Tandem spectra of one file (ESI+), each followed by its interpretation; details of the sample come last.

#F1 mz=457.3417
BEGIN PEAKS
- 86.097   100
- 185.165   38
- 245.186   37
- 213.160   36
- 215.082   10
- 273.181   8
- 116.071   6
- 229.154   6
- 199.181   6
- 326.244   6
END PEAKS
Likely formula C23H44N4O5 ([M+H]+, ion C23H45N4O5+). It comes off at 2.9 min.
Peaks:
- m/z 86.097 C5H12N+
- m/z 116.071 C5H10NO2+
- m/z 185.165 C10H21N2O+
- m/z 199.181 C11H23N2O+
- m/z 213.160 C11H21N2O2+
- m/z 215.082 C12H11N2O2+
- m/z 229.154 C11H21N2O3+
- m/z 245.186 C12H25N2O3+
- m/z 273.181 C13H25N2O4+ (C10H20N2O lost)
- m/z 326.244 C17H32N3O3+ (C6H13NO2 lost)

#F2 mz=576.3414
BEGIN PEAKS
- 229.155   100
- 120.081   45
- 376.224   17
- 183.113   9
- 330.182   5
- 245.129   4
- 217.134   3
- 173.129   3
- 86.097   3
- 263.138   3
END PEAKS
No annotation. It comes off at 3.0 min.

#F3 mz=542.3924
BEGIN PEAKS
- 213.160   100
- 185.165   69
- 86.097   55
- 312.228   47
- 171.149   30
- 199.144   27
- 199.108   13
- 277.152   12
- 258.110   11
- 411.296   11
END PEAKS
Likely formula C27H51N5O6 ([M+H]+, ion C27H52N5O6+). It comes off at 3.0 min.
Peaks:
- m/z 86.097 C5H12N+
- m/z 171.149 C9H19N2O+
- m/z 185.165 C10H21N2O+
- m/z 199.108 C9H15N2O3+
- m/z 199.144 C10H19N2O2+
- m/z 213.160 C11H21N2O2+
- m/z 277.152 C10H21N4O5+
- m/z 312.228 C16H30N3O3+
- m/z 411.296 C21H39N4O4+ (C6H13NO2 lost)

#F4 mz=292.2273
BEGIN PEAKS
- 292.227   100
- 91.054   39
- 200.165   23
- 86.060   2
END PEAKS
Likely formula C18H29NO2 ([M+H]+, ion C18H30NO2+). It comes off at 3.0 min.
Peaks:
- m/z 86.060 C4H8NO+
- m/z 91.054 C7H7+
- m/z 200.165 C11H22NO2+ (C7H8 lost)
- m/z 292.227 C18H30NO2+ precursor

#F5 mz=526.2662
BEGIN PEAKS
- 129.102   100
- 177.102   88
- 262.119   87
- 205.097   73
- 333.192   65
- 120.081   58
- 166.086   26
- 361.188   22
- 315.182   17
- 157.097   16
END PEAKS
Likely formula C27H35N5O6 ([M+H]+, ion C27H36N5O6+). Likely class: Polypeptides. It comes off at 3.0 min.
Peaks:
- m/z 120.081 C8H10N+
- m/z 129.102 C6H13N2O+
- m/z 157.097 C7H13N2O2+
- m/z 166.086 C9H12NO2+
- m/z 177.102 C10H13N2O+
- m/z 205.097 C11H13N2O2+
- m/z 262.119 C13H16N3O3+
- m/z 333.192 C17H25N4O3+ (C10H11NO3 lost)
- m/z 361.188 C18H25N4O4+ (C9H11NO2 lost)
Chance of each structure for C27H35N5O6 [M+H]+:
- CC(C)C(NC(=O)CNC(=O)C(Cc1ccccc1)NC(=O)CN)C(=O)NC(Cc1ccccc1)C(=O)O (in silico): 18%
- not listed: 82%

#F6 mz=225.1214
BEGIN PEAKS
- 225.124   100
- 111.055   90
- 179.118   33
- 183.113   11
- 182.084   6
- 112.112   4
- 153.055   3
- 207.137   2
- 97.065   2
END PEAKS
No annotation. It comes off at 3.0 min.

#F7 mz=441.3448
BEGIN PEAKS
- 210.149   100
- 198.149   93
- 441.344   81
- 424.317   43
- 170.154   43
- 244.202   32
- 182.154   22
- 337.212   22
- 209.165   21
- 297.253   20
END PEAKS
Likely formula C23H44N4O4 ([M+H]+, ion C23H45N4O4+). It comes off at 3.0 min.
Peaks:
- m/z 170.154 C10H20NO+
- m/z 182.154 C11H20NO+
- m/z 198.149 C11H20NO2+
- m/z 209.165 C12H21N2O+
- m/z 210.149 C12H20NO2+
- m/z 244.202 C12H26N3O2+ (C11H19NO2 lost)
- m/z 297.253 C17H33N2O2+ (C6H12N2O2 lost)
- m/z 424.317 C23H42N3O4+ (NH3 lost)
- m/z 441.344 C23H45N4O4+ precursor

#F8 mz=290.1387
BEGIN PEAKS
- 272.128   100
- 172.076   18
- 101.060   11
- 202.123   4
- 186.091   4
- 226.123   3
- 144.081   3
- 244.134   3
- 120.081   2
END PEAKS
Likely formula C16H19NO4 ([M+H]+, ion C16H20NO4+). It comes off at 3.0 min.
Peaks:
- m/z 101.060 C5H9O2+ (C11H11NO2 lost)
- m/z 172.076 C11H10NO+ (C5H10O3 lost)
- m/z 202.123 C13H16NO+ (C3H4O3 lost)
- m/z 272.128 C16H18NO3+ (H2O lost)

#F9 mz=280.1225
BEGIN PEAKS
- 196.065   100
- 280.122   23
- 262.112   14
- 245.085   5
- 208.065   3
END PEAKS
Likely formula C12H17N5OS ([M+H]+, ion C12H18N5OS+). It comes off at 3.1 min.
Peaks:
- m/z 196.065 C7H10N5S+ (C5H8O lost)
- m/z 245.085 C12H13N4S+ (H2O + NH3 lost)
- m/z 262.112 C12H16N5S+ (H2O lost)
- m/z 280.122 C12H18N5OS+ precursor
Chance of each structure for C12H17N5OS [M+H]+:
- CSc1nc(NCC=C(C)CO)c2c(ncn2C)n1: 19%
- CSc1nc(NCC=C(C)CO)c2ncn(C)c2n1 (in silico): 6%
- CSc1nc(N(C)CC=C(C)CO)c2[nH]cnc2n1 (in silico): 4%
- not listed: 71%

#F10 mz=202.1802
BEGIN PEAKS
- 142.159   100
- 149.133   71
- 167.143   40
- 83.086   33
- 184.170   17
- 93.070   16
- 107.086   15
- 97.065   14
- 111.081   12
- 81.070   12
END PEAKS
Composition C11H24NO2+; not identified further. It comes off at 3.1 min.
Peaks:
- m/z 81.070 C6H9+ (C5H15NO2 lost)
- m/z 83.086 C6H11+ (C5H13NO2 lost)
- m/z 93.070 C7H9+ (C4H15NO2 lost)
- m/z 97.065 C6H9O+ (C5H15NO lost)
- m/z 107.086 C8H11+ (C3H13NO2 lost)
- m/z 111.081 C7H11O+ (C4H13NO lost)
- m/z 142.159 C9H20N+ (C2H4O2 lost)
- m/z 149.133 C11H17+ (2 H2O + NH3 lost)
- m/z 167.143 C11H19O+ (H2O + NH3 lost)
- m/z 184.170 C11H22NO+ (H2O lost)

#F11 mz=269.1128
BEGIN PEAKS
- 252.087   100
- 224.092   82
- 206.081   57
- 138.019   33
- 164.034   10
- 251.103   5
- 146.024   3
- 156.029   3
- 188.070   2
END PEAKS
Likely formula C12H16N2O5 ([M+H]+, ion C12H17N2O5+). It comes off at 3.1 min.
Peaks:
- m/z 138.019 C6H4NO3+ (C6H13NO2 lost)
- m/z 164.034 C8H6NO3+ (C4H11NO2 lost)
- m/z 206.081 C11H12NO3+ (CH5NO2 lost)
- m/z 224.092 C11H14NO4+ (CH3NO lost)
- m/z 251.103 C12H15N2O4+ (H2O lost)
- m/z 252.087 C12H14NO5+ (NH3 lost)

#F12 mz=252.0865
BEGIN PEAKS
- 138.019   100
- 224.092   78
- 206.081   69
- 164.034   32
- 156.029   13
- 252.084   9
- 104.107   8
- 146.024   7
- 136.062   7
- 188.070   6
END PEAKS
Composition C12H14NO5+; not identified further. It comes off at 3.1 min.
Peaks:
- m/z 138.019 C6H4NO3+ (C6H10O2 lost)
- m/z 156.029 C6H6NO4+ (C6H8O lost)
- m/z 164.034 C8H6NO3+ (C4H8O2 lost)
- m/z 188.070 C11H10NO2+ (CH2O2 + H2O lost)
- m/z 206.081 C11H12NO3+ (CH2O2 lost)
- m/z 224.092 C11H14NO4+ (CO lost)
- m/z 252.084 C12H14NO5+ precursor

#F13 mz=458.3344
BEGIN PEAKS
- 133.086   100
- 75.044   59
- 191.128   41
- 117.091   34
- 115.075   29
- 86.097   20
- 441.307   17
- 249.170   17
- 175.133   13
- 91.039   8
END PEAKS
Likely formula C21H44O9 ([M+NH4]+, ion C21H48NO9+). Likely class: Organooxygen compounds. It comes off at 3.1 min.
Peaks:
- m/z 75.044 C3H7O2+
- m/z 91.039 C3H7O3+
- m/z 115.075 C6H11O2+
- m/z 117.091 C6H13O2+
- m/z 133.086 C6H13O3+
- m/z 175.133 C9H19O3+
- m/z 191.128 C9H19O4+
- m/z 249.170 C12H25O5+
- m/z 441.307 C21H45O9+ (NH3 lost)

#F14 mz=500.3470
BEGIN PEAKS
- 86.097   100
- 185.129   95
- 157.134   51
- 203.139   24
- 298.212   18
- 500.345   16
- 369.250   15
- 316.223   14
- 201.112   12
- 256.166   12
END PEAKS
Likely formula C24H45N5O6 ([M+H]+, ion C24H46N5O6+). It comes off at 3.1 min.
Peaks:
- m/z 86.097 C5H12N+
- m/z 157.134 C8H17N2O+
- m/z 185.129 C9H17N2O2+
- m/z 201.112 C10H17O4+
- m/z 203.139 C9H19N2O3+
- m/z 256.166 C12H22N3O3+
- m/z 298.212 C15H28N3O3+
- m/z 316.223 C15H30N3O4+ (C9H16N2O2 lost)
- m/z 369.250 C18H33N4O4+ (C6H13NO2 lost)
- m/z 500.345 C24H46N5O6+ precursor

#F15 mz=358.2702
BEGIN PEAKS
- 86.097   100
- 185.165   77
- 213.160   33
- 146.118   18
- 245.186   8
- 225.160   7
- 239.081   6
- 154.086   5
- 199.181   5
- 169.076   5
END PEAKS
Likely formula C18H35N3O4 ([M+H]+, ion C18H36N3O4+). Likely class: Polypeptides. It comes off at 3.2 min.
Peaks:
- m/z 86.097 C5H12N+
- m/z 146.118 C7H16NO2+
- m/z 154.086 C8H12NO2+
- m/z 169.076 C11H9N2+ (C7H27NO4 lost)
- m/z 185.165 C10H21N2O+ (C8H15NO3 lost)
- m/z 199.181 C11H23N2O+ (C7H13NO3 lost)
- m/z 213.160 C11H21N2O2+ (C7H15NO2 lost)
- m/z 225.160 C12H21N2O2+ (C6H15NO2 lost)
- m/z 245.186 C12H25N2O3+ (C6H11NO lost)

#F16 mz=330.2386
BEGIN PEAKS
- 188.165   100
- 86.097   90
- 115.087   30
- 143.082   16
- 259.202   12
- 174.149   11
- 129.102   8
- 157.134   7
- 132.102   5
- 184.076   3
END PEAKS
Likely formula C16H31N3O4 ([M+H]+, ion C16H32N3O4+). Likely class: Polypeptides. It comes off at 3.2 min.
Peaks:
- m/z 86.097 C5H12N+
- m/z 115.087 C5H11N2O+
- m/z 129.102 C6H13N2O+
- m/z 132.102 C6H14NO2+ (C10H18N2O2 lost)
- m/z 143.082 C6H11N2O2+ (C10H21NO2 lost)
- m/z 157.134 C8H17N2O+ (C8H15NO3 lost)
- m/z 174.149 C9H20NO2+ (C7H12N2O2 lost)
- m/z 188.165 C10H22NO2+ (C6H10N2O2 lost)
- m/z 259.202 C13H27N2O3+ (C3H5NO lost)

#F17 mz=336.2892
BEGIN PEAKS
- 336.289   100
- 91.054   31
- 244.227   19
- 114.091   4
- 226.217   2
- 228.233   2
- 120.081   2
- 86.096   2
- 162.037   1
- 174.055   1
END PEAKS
Likely formula C21H38NO2 ([M]+, ion C21H38NO2+). Likely class: Benzene and substituted derivatives. It comes off at 3.2 min.
Peaks:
- m/z 86.096 C5H12N+
- m/z 91.054 C7H7+
- m/z 114.091 C6H12NO+
- m/z 120.081 C8H10N+
- m/z 226.217 C14H28NO+ (C7H10O lost)
- m/z 228.233 C14H30NO+ (C7H8O lost)
- m/z 244.227 C14H30NO2+ (C7H8 lost)
- m/z 336.289 C21H38NO2+ precursor
Chance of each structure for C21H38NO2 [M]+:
- C[N+](C)(CCCCCCCCCCC(O)CO)Cc1ccccc1 (in silico): 18%
- not listed: 82%

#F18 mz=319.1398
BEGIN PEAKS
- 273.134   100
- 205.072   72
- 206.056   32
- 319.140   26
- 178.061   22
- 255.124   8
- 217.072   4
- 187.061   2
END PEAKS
Likely formula C15H18N4O4 ([M+H]+, ion C15H19N4O4+). Likely class: Carboxylic acids and derivatives. It comes off at 3.2 min.
Peaks:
- m/z 178.061 C8H8N3O2+ (C7H11NO2 lost)
- m/z 205.072 C9H9N4O2+ (C6H10O2 lost)
- m/z 206.056 C9H8N3O3+ (C6H11NO lost)
- m/z 255.124 C14H15N4O+ (CH2O2 + H2O lost)
- m/z 273.134 C14H17N4O2+ (CH2O2 lost)
- m/z 319.140 C15H19N4O4+ precursor
Chance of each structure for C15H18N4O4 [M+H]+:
- CCC(C)C(NC(=O)c1ccc2nc(C)[nH]c(=O)c2n1)C(=O)O (in silico): 15%
- not listed: 85%

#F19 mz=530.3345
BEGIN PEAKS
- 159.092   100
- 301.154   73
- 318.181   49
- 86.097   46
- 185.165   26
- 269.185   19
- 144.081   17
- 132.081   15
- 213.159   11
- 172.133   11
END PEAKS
Likely formula C28H43N5O5 ([M+H]+, ion C28H44N5O5+). Likely class: Polypeptides. It comes off at 3.2 min.
Peaks:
- m/z 86.097 C5H12N+
- m/z 132.081 C9H10N+
- m/z 144.081 C10H10N+
- m/z 159.092 C10H11N2+
- m/z 172.133 C9H18NO2+
- m/z 185.165 C10H21N2O+
- m/z 213.159 C11H21N2O2+
- m/z 269.185 C14H25N2O3+
- m/z 318.181 C17H24N3O3+

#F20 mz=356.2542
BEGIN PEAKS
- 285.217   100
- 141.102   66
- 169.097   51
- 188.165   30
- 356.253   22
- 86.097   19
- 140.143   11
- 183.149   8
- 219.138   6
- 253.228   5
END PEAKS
Likely formula C18H33N3O4 ([M+H]+, ion C18H34N3O4+). Likely class: Polypeptides. It comes off at 3.2 min.
Peaks:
- m/z 86.097 C5H12N+
- m/z 140.143 C9H18N+
- m/z 141.102 C7H13N2O+
- m/z 169.097 C8H13N2O2+ (C10H21NO2 lost)
- m/z 183.149 C10H19N2O+ (C8H15NO3 lost)
- m/z 188.165 C10H22NO2+ (C8H12N2O2 lost)
- m/z 253.228 C15H29N2O+ (C3H5NO3 lost)
- m/z 285.217 C15H29N2O3+ (C3H5NO lost)
- m/z 356.253 C18H34N3O4+ precursor

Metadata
Sample origin: Amycolatopsis
Mass spectrometer: Q-Exactive
Study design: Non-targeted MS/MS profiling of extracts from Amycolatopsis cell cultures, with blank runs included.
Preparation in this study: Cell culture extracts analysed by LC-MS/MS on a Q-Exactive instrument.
Method: Q-Exactive LC-MS/MS
Material: cell culture extract
Dataset: Amycolatopsis Extracts
Keywords: Amycolatopsis, LC-MS/MS, extracts
